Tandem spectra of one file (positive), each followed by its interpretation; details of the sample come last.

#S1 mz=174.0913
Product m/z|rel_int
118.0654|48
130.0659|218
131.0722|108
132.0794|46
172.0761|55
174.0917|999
Likely formula C11H11NO ([M+H]+, ion C11H12NO+). RT = 2.7 min.
Structure candidates for C11H11NO [M+H]+, most likely first: 0.10 Pyroquilon, O=C1CCc2cccc3c2N1CC3; 0.90 other
Peak assignments: 118.0654: C8H8N+ (loss of C3H4O); 130.0659: C9H8N+ (loss of C2H4O); 174.0917: C11H12NO+ (precursor)

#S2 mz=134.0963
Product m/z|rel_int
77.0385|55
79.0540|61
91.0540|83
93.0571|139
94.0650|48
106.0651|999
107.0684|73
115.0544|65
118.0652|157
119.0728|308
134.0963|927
Likely formula C9H11N ([M+H]+, ion C9H12N+). RT = 1.1 min.
Structure candidates for C9H11N [M+H]+, most likely first: 0.10 2-Methylindoline, CC1Cc2ccccc2N1; 0.09 1,2,3,4-Tetrahydroquinoline, c1ccc2c(c1)CCCN2; 0.04 3-methyl-2,3-dihydro-1H-indole, CC1CNc2ccccc21; 0.77 other
Peak assignments: 77.0385: C6H5+ (loss of C3H7N); 79.0540: C6H7+ (loss of C3H5N); 91.0540: C7H7+ (loss of C2H5N); 93.0571: C6H7N+•; 94.0650: C6H8N+ (loss of C3H4); 106.0651: C7H8N+ (loss of C2H4); 118.0652: C8H8N+ (loss of CH4); 119.0728: C8H9N+•; 134.0963: C9H12N+ (precursor)

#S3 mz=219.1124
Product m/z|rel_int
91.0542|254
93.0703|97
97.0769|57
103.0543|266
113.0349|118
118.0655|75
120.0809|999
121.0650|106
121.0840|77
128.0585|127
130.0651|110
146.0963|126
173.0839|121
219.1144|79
Likely formula C12H14N2O2 ([M+H]+, ion C12H15N2O2+). RT = 3.2 min.
Structure candidates for C12H14N2O2 [M+H]+, most likely first: 0.45 Cyclo(L-Phe-Ala), CC1NC(=O)C(Cc2ccccc2)NC1=O; 0.55 other
Peak assignments: 91.0542: C7H7+ (loss of C5H8N2O2); 93.0703: C7H9+ (loss of C5H6N2O2); 97.0769: C5H9N2+ (loss of C7H6O2); 103.0543: C8H7+ (loss of C4H8N2O2); 113.0349: C4H5N2O2+ (loss of C8H10); 118.0655: C8H8N+ (loss of C4H7NO2); 120.0809: C8H10N+ (loss of C4H5NO2); 121.0650: C8H9O+ (loss of C4H6N2O); 130.0651: C9H8N+ (loss of C3H7NO2); 146.0963: C10H12N+ (loss of C2H3NO2); 173.0839: C11H11NO+•; 219.1144: C12H15N2O2+ (precursor)

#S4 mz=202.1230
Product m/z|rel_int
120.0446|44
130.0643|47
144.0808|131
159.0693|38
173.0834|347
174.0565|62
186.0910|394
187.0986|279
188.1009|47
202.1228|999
Likely formula C13H15NO ([M+H]+, ion C13H16NO+). Likely class: Quinolines and derivatives. RT = 5.6 min.
Structure candidates for C13H15NO [M+H]+, most likely first: 0.10 3-methyl-2-propyl-1H-quinolin-4-one, CCCc1[nH]c2ccccc2c(=O)c1C (in silico); 0.07 2,3-diethyl-1H-quinolin-4-one, CCc1[nH]c2ccccc2c(=O)c1CC; 0.05 2-butan-2-yl-1H-quinolin-4-one, CCC(C)c1cc(=O)c2ccccc2[nH]1; 0.05 4-methoxy-2-propylquinoline, CCCc1cc(OC)c2ccccc2n1; 0.73 other
Peak assignments: 120.0446: C7H6NO+ (loss of C6H10); 130.0643: C9H8N+ (loss of C4H8O); 144.0808: C10H10N+ (loss of C3H6O); 173.0834: C11H11NO+•; 186.0910: C12H12NO+ (loss of CH4); 187.0986: C12H13NO+•; 202.1228: C13H16NO+ (precursor)

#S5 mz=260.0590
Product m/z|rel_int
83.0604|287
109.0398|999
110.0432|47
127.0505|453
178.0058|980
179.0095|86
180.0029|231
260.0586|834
Likely formula C13H10ClN3O ([M+H]+, ion C13H11ClN3O+). RT = 5.5 min.
Peak assignments: 83.0604: C4H7N2+ (loss of C9H4ClNO); 109.0398: C5H5N2O+ (loss of C8H6ClN); 178.0058: C9H5ClNO+ (loss of C4H6N2); 260.0586: C13H11ClN3O+ (precursor)

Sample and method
Organism: Burkholderia
Instrument: impact
Sample: medium: LB; treatment: untreated control; strain: Burkholderia ambifaria H14274; time: 48 h; extract: ethyl acetate
Project: Burkholderia trimethoprim LB
